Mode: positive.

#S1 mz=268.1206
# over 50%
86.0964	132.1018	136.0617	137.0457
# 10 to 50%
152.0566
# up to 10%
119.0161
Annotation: Unknown. Eluted at 21 s.

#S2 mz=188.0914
# over 50%
116.0705 [C5H10NO2+ (C3H4O2 lost)]	128.0705 [C6H10NO2+ (C2H4O2 lost)]	142.0862 [C7H12NO2+ (CH2O2 lost)]	188.0916 [precursor]
# 10 to 50%
70.0653 [C4H8N+]	72.0810 [C4H10N+]	82.0652 [C5H8N+]	84.0808 [C5H10N+]	86.0964 [C5H12N+]	111.0440 [C6H7O2+ (C2H7NO2 lost)]	117.0739	124.0756 [C7H10NO+ (CH2O2 + H2O lost)]	126.0549 [C6H8NO2+ (C2H6O2 lost)]	130.0862 [C6H12NO2+ (C2H2O2 lost)]	144.0654 [C6H10NO3+ (C2H4O lost)]	170.0810 [C8H12NO3+ (H2O lost)]
# up to 10%
69.0701 [C5H9+]	118.0862 [C5H12NO2+ (C3H2O2 lost)]	125.0596 [C7H9O2+ (CH5NO2 lost)]	129.1021	142.1224	147.1127
Annotation: The ion is C8H14NO4+. (p = 1.00). Eluted at 21 s.

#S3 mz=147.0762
# over 50%
86.0600 [C4H8NO+ (CH3NO2 lost)]
# 10 to 50%
87.0440 [C4H7O2+ (CH4N2O lost)]
# up to 10%
84.0445 [C4H6NO+ (CH5NO2 lost)]
Annotation: The ion is C5H11N2O3+. Class: Carboxylic acids and derivatives. (p = 1.00). Eluted at 22 s.

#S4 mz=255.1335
# over 50%
193.1334 [C11H17N2O+ (CH2O3 lost)]
# 10 to 50%
96.0807 [C6H10N+]	100.0756 [C5H10NO+]	112.0756 [C6H10NO+]	137.0457	138.0496	148.0756 [C9H10NO+]	176.1068 [C11H14NO+ (CH5NO3 lost)]	194.1177 [C11H16NO2+ (CH3NO2 lost)]	209.1283 [C11H17N2O2+ (CH2O2 lost)]	211.1440 [C11H19N2O2+ (CO2 lost)]	237.1232 [C12H17N2O3+ (H2O lost)]	255.1337 [precursor]
# up to 10%
139.0502 [C6H7N2O2+]	156.0654 [C7H10NO3+ (C5H9NO lost)]	165.1386 [C10H17N2+ (C2H2O4 lost)]	174.0912 [C11H12NO+ (CH7NO3 lost)]	191.1177 [C11H15N2O+ (CH2O2 + H2O lost)]	192.1136	194.1366	220.0967 [C12H14NO3+ (H2O + NH3 lost)]	238.1072 [C12H16NO4+ (NH3 lost)]
Annotation: C12H19N2O4+; most likely C12H18N2O4 as [M+H]+. No structure assigned. (p = 0.80). Eluted at 23 s.

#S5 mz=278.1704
# over 50%
86.0601 [C4H8NO+]	86.0965 [C5H12N+]
# 10 to 50%
70.0654 [C4H8N+]	116.0706 [C5H10NO2+]	132.1019 [C6H14NO2+]	136.0757 [C8H10NO+]	147.0763 [C5H11N2O3+]	166.0532
# up to 10%
56.0499 [C3H6N+]	72.0810 [C4H10N+]	74.0238 [C2H4NO2+]	84.0445 [C4H6NO+]	84.0808 [C5H10N+]	104.0528	110.0712 [C5H8N3+]	129.0657 [C5H9N2O2+]	129.1021 [C6H13N2O+]	130.0498 [C5H8NO3+]	138.0549 [C7H8NO2+]	139.0586	215.1389 [C10H19N2O3+ (CH5NO2 lost)]
Annotation: The ion is C11H24N3O5+. Another ion of the same compound would help confirm this. (p = 0.91). Eluted at 23 s.

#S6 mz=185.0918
# over 50%
125.0709 [C6H9N2O+ (C2H4O2 lost)]	167.0815 [C8H11N2O2+ (H2O lost)]	185.0921 [precursor]
# up to 10%
70.0654 [C4H8N+]	86.0965 [C5H12N+ (C3HNO3 lost)]	166.0499
Annotation: C8H13N2O3+; most likely C8H12N2O3 as [M+H]+. No structure assigned. (p = 0.83). Eluted at 24 s.

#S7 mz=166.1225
# over 50%
120.0807 [C8H10N+ (C2H6O lost)]	121.0646 [C8H9O+ (C2H7N lost)]
# 10 to 50%
166.1225 [precursor]
# up to 10%
103.0541 [C8H7+ (C2H9NO lost)]	107.0490 [C7H7O+ (C3H9N lost)]	122.0679
Annotation: The ion is C10H16NO+. (p = 1.00). Eluted at 24 s.

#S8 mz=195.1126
# over 50%
195.1127 [precursor]
# 10 to 50%
96.0807 [C6H10N+ (C4H5NO2 lost)]	149.1073 [C9H13N2+ (CH2O2 lost)]
# up to 10%
56.9652	58.0656 [C3H8N+]	69.0701 [C5H9+]	70.0654 [C4H8N+]	84.0446 [C4H6NO+]	84.0808 [C5H10N+]	86.0965 [C5H12N+]	89.0597	100.0755 [C5H10NO+ (C5H5NO lost)]	120.0807 [C8H10N+ (C2H5NO2 lost)]	126.0219	129.1022 [C6H13N2O+ (C4H2O lost)]	133.0858	135.0440 [C8H7O2+ (C2H8N2 lost)]	154.9320	172.9427	177.1017 [C10H13N2O+ (H2O lost)]	190.9532
Annotation: The ion is C10H15N2O2+. (p = 0.97). Eluted at 27 s.

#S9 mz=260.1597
# over 50%
86.0965 [C5H12N+]	143.1178 [C7H15N2O+]
# 10 to 50%
84.0444 [C4H6NO+]	84.0808 [C5H10N+]	128.0705 [C6H10NO2+]	157.1335 [C8H17N2O+]	171.1127 [C8H15N2O2+ (C3H7NO2 lost)]	197.1283 [C10H17N2O2+ (CH5NO2 lost)]
# up to 10%
72.0810 [C4H10N+]	75.0555 [C2H7N2O+]	112.0756	114.0913	129.1021 [C6H13N2O+]	130.0862 [C6H12NO2+]	132.1019 [C6H14NO2+]	140.0705	173.1283	185.1283	213.1596	213.9860	242.1498 [C11H20N3O3+ (H2O lost)]	243.1332 [C11H19N2O4+ (NH3 lost)]
Annotation: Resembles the [M+H]+ spectrum of Gly-Ile (CCC(C)C(NC(=O)CN)C(=O)O, m/z 189.1234); the precursor differs by +C3H5NO. Likely C11H21N3O4, observed as [M+H]+. The link is tentative. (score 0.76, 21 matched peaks). Eluted at 29 s.

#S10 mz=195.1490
# over 50%
96.0807 [C6H10N+ (C5H9NO lost)]
# 10 to 50%
58.0656 [C3H8N+]	89.0597	149.1073 [C9H13N2+ (C2H6O lost)]	190.9533	195.1492 [precursor]
# up to 10%
70.0654 [C4H8N+]	84.0808 [C5H10N+]	86.0965 [C5H12N+]	100.0757 [C5H10NO+ (C6H9N lost)]	133.0859	135.0441	136.0758 [C8H10NO+ (C3H9N lost)]	172.9426
Annotation: The ion is C11H19N2O+. (p = 0.98). Eluted at 31 s.

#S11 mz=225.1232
# over 50%
112.0757 [C6H10NO+]	225.1235 [precursor]
# 10 to 50%
88.0393 [C3H6NO2+]	148.0994 [C9H12N2+•]	163.1230 [C10H15N2+ (CH2O3 lost)]	179.1178 [C10H15N2O+ (CH2O2 lost)]
# up to 10%
84.0809 [C5H10N+]	84.9598	99.0441 [C5H7O2+]	114.0549 [C5H8NO2+]	120.0808 [C8H10N+]	132.0807 [C9H10N+ (C2H7NO3 lost)]	137.0459	178.0863 [C10H12NO2+ (CH5NO lost)]	197.1284 [C10H17N2O2+ (CO lost)]	202.0386	207.1128 [C11H15N2O2+ (H2O lost)]
Annotation: The ion is C11H17N2O3+. (p = 1.00). Eluted at 31 s.

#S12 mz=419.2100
# over 50%
86.0965 [C5H12N+]
# 10 to 50%
72.0810 [C4H10N+]	143.1179 [C7H15N2O+]	231.0973 [C9H15N2O5+]
# up to 10%
70.0654 [C4H8N+]	74.0602 [C3H8NO+]	84.0444 [C4H6NO+]	84.0809 [C5H10N+]	87.0996	102.0549 [C4H8NO2+]	110.0713 [C5H8N3+]	120.0654 [C4H10NO3+]	129.1022 [C6H13N2O+]	157.1337 [C8H17N2O+]	159.0768 [C6H11N2O3+]	171.1128 [C8H15N2O2+]	173.0924 [C7H13N2O3+]	173.1285 [C8H17N2O2+]	187.0715 [C7H11N2O4+]	201.0870 [C8H13N2O4+]	201.1231 [C9H17N2O3+]	217.0820 [C8H13N2O5+]
Annotation: C17H31N4O8+; most likely C17H30N4O8 as [M+H]+. No structure assigned. (p = 0.96). Eluted at 32 s.

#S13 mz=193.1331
# over 50%
58.0656 [C3H8N+]	193.1336 [precursor]
# 10 to 50%
70.0654 [C4H8N+]	86.0965 [C5H12N+]	116.0705	135.0440	176.1069 [C11H14NO+ (NH3 lost)]
# up to 10%
69.0701 [C5H9+]	72.0810 [C4H10N+]	84.0808 [C5H10N+]	94.0650 [C6H8N+ (C5H9NO lost)]	107.0494 [C7H7O+ (C4H10N2 lost)]	112.0869	146.0600	148.0755 [C9H10NO+ (C2H7N lost)]	148.1119 [C10H14N+ (CH3NO lost)]	150.0912 [C9H12NO+ (C2H5N lost)]	152.0706	164.1066 [C10H14NO+ (CH3N lost)]	165.1018 [C9H13N2O+ (C2H4 lost)]	167.0565	175.1197
Annotation: The ion is C11H17N2O+. (p = 0.98). Eluted at 32 s.

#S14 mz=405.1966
# over 50%
86.0965 [C5H12N+]
# 10 to 50%
72.0810 [C4H10N+]	143.1178 [C7H15N2O+]	173.1284 [C8H17N2O2+]
# up to 10%
60.0448 [C2H6NO+]	70.0654 [C4H8N+]	74.0602 [C3H8NO+]	84.0444 [C4H6NO+]	87.0997	102.0550 [C4H8NO2+]	110.0712 [C5H8N3+]	131.0815 [C5H11N2O2+]	141.0657 [C6H9N2O2+]	145.0607 [C5H9N2O3+]	159.0765 [C6H11N2O3+]	171.1126 [C8H15N2O2+]	187.0713 [C7H11N2O4+]	189.1230 [C8H17N2O3+]	201.1234 [C9H17N2O3+]	202.0819 [C7H12N3O4+]	217.0818 [C8H13N2O5+]	229.1180 [C10H17N2O4+]
Annotation: C16H29N4O8+; most likely C16H28N4O8 as [M+H]+. No structure assigned. Class: Polypeptides. (p = 0.91). Eluted at 33 s.

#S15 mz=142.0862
# over 50%
96.0807 [C6H10N+ (CH2O2 lost)]	100.0756 [C5H10NO+ (C2H2O lost)]	124.0756 [C7H10NO+ (H2O lost)]	125.0596 [C7H9O2+ (NH3 lost)]	142.0862 [precursor]
# 10 to 50%
55.0547 [C4H7+ (C3H5NO2 lost)]	57.0339 [C3H5O+ (C4H7NO lost)]	69.0701 [C5H9+ (C2H3NO2 lost)]	81.0700 [C6H9+ (CH3NO2 lost)]	82.0652 [C5H8N+ (C2H4O2 lost)]	86.0601 [C4H8NO+ (C3H4O lost)]	86.0964 [C5H12N+ (C2O2 lost)]	97.0648 [C6H9O+ (CH3NO lost)]	98.0600 [C5H8NO+ (C2H4O lost)]	99.0440 [C5H7O2+ (C2H5N lost)]	99.0804 [C6H11O+ (HNCO lost)]	113.9636	114.0913 [C6H12NO+ (CO lost)]
# up to 10%
56.0499 [C3H6N+ (C4H6O2 lost)]	79.0543 [C6H7+ (CH5NO2 lost)]	113.0345	131.9742
Annotation: The ion is C7H12NO2+. (p = 0.99). Eluted at 35 s.

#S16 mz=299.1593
# over 50%
299.1595 [precursor]
# 10 to 50%
211.1074 [C10H15N2O3+ (C4H8O2 lost)]	240.1467 [C12H20N2O3+•]
# up to 10%
212.1106	255.0971 [C11H15N2O5+ (C3H8 lost)]	284.1362
Annotation: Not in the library, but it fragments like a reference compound (CCC=NC1=C(OC)C(=NCC(=O)O)CC(O)(CO)C1) offset by +14.0157 = +CH2. That gives C14H22N2O5 ([M+H]+). The link is tentative. Eluted at 35 s.

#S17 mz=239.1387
# over 50%
96.0808 [C6H10N+]
# 10 to 50%
89.0597	137.0458	147.1041 [C10H13N+•]
# up to 10%
100.0756 [C5H10NO+]	102.0550 [C4H8NO2+]	133.0858	193.1337 [C11H17N2O+ (CH2O2 lost)]	194.1000	195.1493 [C11H19N2O+ (CO2 lost)]	239.1373 [precursor]
Annotation: The ion is C12H19N2O3+. (p = 0.98). Eluted at 37 s.

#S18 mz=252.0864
# over 50%
206.0812 [C11H12NO3+ (CH2O2 lost)]
# 10 to 50%
84.0808 [C5H10N+]	86.0965	125.0709	153.0657	192.0655 [C10H10NO3+ (C2H4O2 lost)]	234.0760 [C12H12NO4+ (H2O lost)]	252.0873 [precursor]
# up to 10%
60.0448 [C2H6NO+]	70.0654 [C4H8N+]	72.0810 [C4H10N+]	110.0711	120.0808 [C8H10N+]	129.1022	139.0501	140.0706 [C7H10NO2+]	162.0913 [C10H12NO+ (C2H2O4 lost)]	166.0863 [C9H12NO2+ (C3H2O3 lost)]	178.0862 [C10H12NO2+ (C2H2O3 lost)]	191.1177	207.0849	222.0758 [C11H12NO4+ (CH2O lost)]
Annotation: C12H14NO5+; most likely C12H13NO5 as [M+H]+. No structure assigned. (p = 0.97). Eluted at 39 s.

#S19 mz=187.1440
# over 50%
142.0862 [C7H12NO2+ (C2H7N lost)]	146.0600
# 10 to 50%
86.0964 [C5H12N+]	114.0913 [C6H12NO+ (C3H7NO lost)]	118.0650	128.1069 [C7H14NO+ (C2H5NO lost)]	144.0807	145.1335 [C7H17N2O+ (C2H2O lost)]
# up to 10%
72.0810 [C4H10N+]	86.0601 [C4H8NO+]	96.0807 [C6H10N+ (C3H9NO2 lost)]	99.0804 [C6H11O+ (C3H8N2O lost)]	100.0756 [C5H10NO+ (C4H9NO lost)]	124.0757 [C7H10NO+ (C2H9NO lost)]	125.0597	170.0622	187.1436 [precursor]
Annotation: The ion is C9H19N2O2+. (p = 1.00). Eluted at 41 s.

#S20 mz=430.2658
# over 50%
72.0810 [C4H10N+]	133.0608 [C4H9N2O3+]	171.1491 [C9H19N2O+]	199.1440 [C10H19N2O2+]
# 10 to 50%
70.0654 [C4H8N+]	86.0965 [C5H12N+]	116.0705 [C5H10NO2+]	215.1037 [C9H15N2O4+]	215.1389 [C10H19N2O3+]	232.1292 [C9H18N3O4+]
# up to 10%
74.0605 [C3H8NO+]	84.0445 [C4H6NO+]	84.0810 [C5H10N+]	87.0553 [C3H7N2O+]	110.0716 [C5H8N3+]	129.1025 [C6H13N2O+]	187.1073 [C8H15N2O3+]	203.1033 [C8H15N2O4+]	217.1195	251.1393 [C13H19N2O3+]	298.2107
Annotation: C19H36N5O6+; most likely C19H35N5O6 as [M+H]+. No structure assigned. (p = 0.91). Eluted at 41 s.

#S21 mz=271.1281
# over 50%
181.1334 [C10H17N2O+ (C2H2O4 lost)]
# 10 to 50%
70.0654 [C4H8N+]	72.0810 [C4H10N+]	86.0965 [C5H12N+]	116.0705 [C5H10NO2+]	129.1021 [C6H13N2O+]	140.0706 [C7H10NO2+]	163.1230 [C10H15N2+]	164.1069 [C10H14NO+]	192.1019 [C11H14NO2+ (CH5NO3 lost)]	209.1283 [C11H17N2O2+ (CH2O3 lost)]	225.1239 [C11H17N2O3+ (CH2O2 lost)]
# up to 10%
84.0808 [C5H10N+]	112.0756 [C6H10NO+]	128.0705 [C6H10NO2+]	168.0656 [C8H10NO3+]	179.1174 [C10H15N2O+ (C2H4O4 lost)]	182.1192	182.1356	191.1175 [C11H15N2O+ (CH4O4 lost)]	208.1450	211.1436
Annotation: The ion is C12H19N2O5+. (p = 0.98). Eluted at 42 s.

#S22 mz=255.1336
# over 50%
193.1335 [C11H17N2O+ (CH2O3 lost)]
# 10 to 50%
100.0756 [C5H10NO+]	112.0756 [C6H10NO+]	148.0756 [C9H10NO+]	176.1069 [C11H14NO+ (CH5NO3 lost)]	194.1177 [C11H16NO2+ (CH3NO2 lost)]	211.1441 [C11H19N2O2+ (CO2 lost)]
# up to 10%
165.1386 [C10H17N2+ (C2H2O4 lost)]
Annotation: C12H19N2O4+; most likely C12H18N2O4 as [M+H]+. No structure assigned. (p = 0.82). Eluted at 44 s.

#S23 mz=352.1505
# over 50%
120.0807 [C8H10N+]
# 10 to 50%
72.0810 [C4H10N+]	86.0965 [C5H12N+]	136.0758 [C8H10NO+]	143.1178 [C7H15N2O+]	177.1023 [C10H13N2O+]	191.1178 [C11H15N2O+]	249.1592 [C14H21N2O2+]
# up to 10%
70.0654 [C4H8N+]	84.0445 [C4H6NO+]	84.0808 [C5H10N+]	88.1121 [C5H14N+]	102.0552 [C4H8NO2+]	106.0500 [C3H8NO3+]	116.0706 [C5H10NO2+]	121.0840	129.1026 [C6H13N2O+]	130.0501 [C5H8NO3+]	132.1024 [C6H14NO2+]	148.0607 [C5H10NO4+]	205.0816 [C7H13N2O5+]	219.1489 [C13H19N2O+]
Annotation: C16H22N3O6+; most likely C16H21N3O6 as [M+H]+. No structure assigned. (p = 0.97). Eluted at 48 s.
Ranked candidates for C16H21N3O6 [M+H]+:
  Gly-Phe-Glu, NCC(=O)NC(Cc1ccccc1)C(=O)NC(CCC(=O)O)C(=O)O: 0.06
  Phe-Gly-Glu, NC(Cc1ccccc1)C(=O)NCC(=O)NC(CCC(=O)O)C(=O)O: 0.05
  none of these: 0.89

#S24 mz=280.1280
# over 50%
120.0807 [C8H10N+]
# 10 to 50%
70.0654 [C4H8N+]	72.0810 [C4H10N+]	86.0965 [C5H12N+]	87.0554 [C3H7N2O+]	116.0706 [C5H10NO2+]	166.0863 [C9H12NO2+]	177.1022 [C10H13N2O+]	200.0705 [C12H10NO2+ (CH8N2O2 lost)]
# up to 10%
84.0443 [C4H6NO+]	84.0809 [C5H10N+]	110.0714 [C5H8N3+]	115.0503 [C4H7N2O2+]	129.1022 [C6H13N2O+]	136.0757 [C8H10NO+]	175.0864 [C10H11N2O+]	205.0970 [C11H13N2O2+ (C2H5NO2 lost)]	221.0909 [C11H13N2O3+ (C2H5NO lost)]	223.1080 [C11H15N2O3+ (C2H3NO lost)]	246.0755
Annotation: C13H18N3O4+; most likely C13H17N3O4 as [M+H]+. No structure assigned. Class: Carboxylic acids and derivatives. (p = 0.96). Eluted at 49 s.
Ranked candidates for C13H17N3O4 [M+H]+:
  Gly-Gly-Phe, NCC(=O)NCC(=O)NC(Cc1ccccc1)C(=O)O: 0.24
  none of these: 0.76

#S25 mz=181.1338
# over 50%
181.1336 [precursor]
# 10 to 50%
72.0810 [C4H10N+]	84.0809 [C5H10N+ (C5H7NO lost)]	86.0965 [C5H12N+ (C5H5NO lost)]	108.0808 [C7H10N+ (C3H7NO lost)]	111.0440	111.9684	136.0758 [C8H10NO+ (C2H7N lost)]	136.1124 [C9H14N+ (CH3NO lost)]	164.0704	164.1071 [C10H14NO+ (NH3 lost)]
# up to 10%
81.0337 [C5H5O+]	107.0493 [C7H7O+ (C3H10N2 lost)]	121.0648 [C8H9O+ (C2H8N2 lost)]	124.0756 [C7H10NO+ (C3H7N lost)]	129.1023 [C6H13N2O+ (C4H4 lost)]	129.9791	134.0966 [C9H12N+ (CH5NO lost)]	137.0601	139.9817	152.0708	163.1232 [C10H15N2+ (H2O lost)]
Annotation: The ion is C10H17N2O+. (p = 0.99). Eluted at 57 s.

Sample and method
Source given for the study: environmental samples
Acquired on: Q Exactive
Preparation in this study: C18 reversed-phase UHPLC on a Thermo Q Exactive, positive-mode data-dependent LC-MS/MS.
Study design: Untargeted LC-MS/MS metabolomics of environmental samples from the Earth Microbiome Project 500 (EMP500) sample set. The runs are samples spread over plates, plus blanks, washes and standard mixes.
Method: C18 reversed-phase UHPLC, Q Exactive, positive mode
Project: EMP 500 Metabolomics
Accession: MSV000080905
